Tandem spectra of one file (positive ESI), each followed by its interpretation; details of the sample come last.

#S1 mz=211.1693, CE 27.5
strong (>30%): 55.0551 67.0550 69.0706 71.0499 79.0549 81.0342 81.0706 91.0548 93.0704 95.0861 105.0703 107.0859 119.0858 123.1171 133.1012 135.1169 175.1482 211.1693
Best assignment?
C13H23O2+; most likely C13H22O2 as [M+H]+. No structure assigned.
Peak assignments: 55.0551 C4H7+; 67.0550 C5H7+; 69.0706 C5H9+; 71.0499 C4H7O+; 79.0549 C6H7+; 81.0342 C5H5O+; 81.0706 C6H9+; 91.0548 C7H7+; 93.0704 C7H9+; 95.0861 C7H11+; 105.0703 C8H9+; 107.0859 C8H11+; 123.1171 C9H15+ loss of C4H8O2; 133.1012 C10H13+ loss of C3H10O2; 135.1169 C10H15+ loss of C3H8O2; 175.1482 C13H19+ loss of 2 H2O; 211.1693 C13H23O2+ (precursor)

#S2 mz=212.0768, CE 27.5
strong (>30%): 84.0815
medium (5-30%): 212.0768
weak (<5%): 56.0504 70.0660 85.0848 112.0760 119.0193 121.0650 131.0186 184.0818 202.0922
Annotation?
No annotation.

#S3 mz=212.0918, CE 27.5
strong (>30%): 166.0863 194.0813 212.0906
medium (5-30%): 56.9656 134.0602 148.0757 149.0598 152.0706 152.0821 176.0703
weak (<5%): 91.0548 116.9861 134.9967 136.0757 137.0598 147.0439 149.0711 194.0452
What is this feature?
The ion is C10H14NO4+.
Peak assignments: 134.0602 C8H8NO+ loss of C2H6O3; 136.0757 C8H10NO+ loss of C2H4O3; 137.0598 C8H9O2+ loss of C2H5NO2; 148.0757 C9H10NO+ loss of CH2O2 + H2O; 149.0598 C9H9O2+ loss of CH5NO2; 152.0706 C8H10NO2+ loss of C2H4O2; 166.0863 C9H12NO2+ loss of CH2O2; 176.0703 C10H10NO2+ loss of 2 H2O; 194.0813 C10H12NO3+ loss of H2O; 212.0906 C10H14NO4+ (precursor)

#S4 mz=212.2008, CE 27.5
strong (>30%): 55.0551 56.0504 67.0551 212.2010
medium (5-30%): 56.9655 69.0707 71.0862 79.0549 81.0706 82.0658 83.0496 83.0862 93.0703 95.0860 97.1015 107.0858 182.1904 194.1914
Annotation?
The ion is C13H26NO+.
Peak assignments: 55.0551 C4H7+; 56.0504 C3H6N+; 67.0551 C5H7+; 69.0707 C5H9+; 71.0862 C5H11+; 79.0549 C6H7+; 81.0706 C6H9+; 82.0658 C5H8N+; 83.0496 C5H7O+; 83.0862 C6H11+; 93.0703 C7H9+; 95.0860 C7H11+; 97.1015 C7H13+; 107.0858 C8H11+; 182.1904 C12H24N+ loss of CH2O; 194.1914 C13H24N+ loss of H2O; 212.2010 C13H26NO+ (precursor)

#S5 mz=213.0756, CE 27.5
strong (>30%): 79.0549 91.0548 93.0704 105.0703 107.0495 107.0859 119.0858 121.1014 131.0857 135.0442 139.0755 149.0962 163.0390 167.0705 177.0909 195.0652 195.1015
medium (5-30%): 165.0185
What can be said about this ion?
C10H13O5+; most likely C10H12O5 as [M+H]+. No structure assigned.
Peak assignments: 79.0549 C6H7+; 91.0548 C7H7+; 93.0704 C7H9+; 105.0703 C8H9+; 107.0495 C7H7O+; 107.0859 C8H11+; 135.0442 C8H7O2+ loss of C2H6O3; 139.0755 C8H11O2+ loss of C2H2O3; 163.0390 C9H7O3+ loss of CH6O2; 165.0185 C8H5O4+ loss of C2H8O; 167.0705 C9H11O3+ loss of CH2O2; 195.0652 C10H11O4+ loss of H2O

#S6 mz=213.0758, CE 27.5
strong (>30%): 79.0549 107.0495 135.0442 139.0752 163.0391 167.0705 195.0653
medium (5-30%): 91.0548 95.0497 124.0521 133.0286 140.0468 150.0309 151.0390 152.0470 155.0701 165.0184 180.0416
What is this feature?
C10H13O5+; most likely C10H12O5 as [M+H]+. No structure assigned.
Peak assignments: 79.0549 C6H7+; 91.0548 C7H7+; 95.0497 C6H7O+; 107.0495 C7H7O+; 124.0521 C7H8O2+•; 133.0286 C8H5O2+ loss of C2H8O3; 135.0442 C8H7O2+ loss of C2H6O3; 139.0752 C8H11O2+ loss of C2H2O3; 140.0468 C7H8O3+•; 150.0309 C8H6O3+•; 151.0390 C8H7O3+ loss of C2H6O2; 152.0470 C8H8O3+•; 155.0701 C8H11O3+ loss of C2H2O2; 163.0391 C9H7O3+ loss of CH6O2; 165.0184 C8H5O4+ loss of C2H8O; 167.0705 C9H11O3+ loss of CH2O2; 180.0416 C9H8O4+•; 195.0653 C10H11O4+ loss of H2O

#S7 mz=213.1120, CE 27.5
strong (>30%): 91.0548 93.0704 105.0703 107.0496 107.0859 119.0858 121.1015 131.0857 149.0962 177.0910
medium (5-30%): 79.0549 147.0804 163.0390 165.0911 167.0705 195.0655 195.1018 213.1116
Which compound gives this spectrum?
C11H17O4+; most likely C11H16O4 as [M+H]+. No structure assigned.
Peak assignments: 79.0549 C6H7+; 91.0548 C7H7+; 93.0704 C7H9+; 105.0703 C8H9+; 107.0496 C7H7O+; 107.0859 C8H11+; 119.0858 C9H11+ loss of C2H6O4; 121.1015 C9H13+ loss of C2H4O4; 131.0857 C10H11+ loss of CH6O4; 147.0804 C10H11O+ loss of CH6O3; 149.0962 C10H13O+ loss of CH2O2 + H2O; 165.0911 C10H13O2+ loss of CH4O2; 167.0705 C9H11O3+ loss of C2H6O; 177.0910 C11H13O2+ loss of 2 H2O; 195.1018 C11H15O3+ loss of H2O; 213.1116 C11H17O4+ (precursor)

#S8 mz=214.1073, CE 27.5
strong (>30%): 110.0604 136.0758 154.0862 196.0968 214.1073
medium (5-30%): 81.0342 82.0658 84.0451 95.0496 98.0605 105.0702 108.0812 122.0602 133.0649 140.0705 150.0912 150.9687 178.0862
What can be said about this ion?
C10H16NO4+; most likely C10H15NO4 as [M+H]+. No structure assigned.
Peak assignments: 81.0342 C5H5O+; 82.0658 C5H8N+; 84.0451 C4H6NO+; 95.0496 C6H7O+; 98.0605 C5H8NO+; 105.0702 C8H9+; 108.0812 C7H10N+; 110.0604 C6H8NO+; 122.0602 C7H8NO+ loss of C3H8O3; 133.0649 C9H9O+ loss of CH7NO3; 136.0758 C8H10NO+ loss of C2H6O3; 140.0705 C7H10NO2+ loss of C3H6O2; 150.0912 C9H12NO+ loss of CH2O2 + H2O; 154.0862 C8H12NO2+ loss of C2H4O2; 178.0862 C10H12NO2+ loss of 2 H2O; 196.0968 C10H14NO3+ loss of H2O; 214.1073 C10H16NO4+ (precursor)

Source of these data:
Species named by the depositors: Indigofera bungeana
Instrument: Q Exactive
Project: Reference metabolome of Indigofera bungeana, several tissues, redundant spectra removed
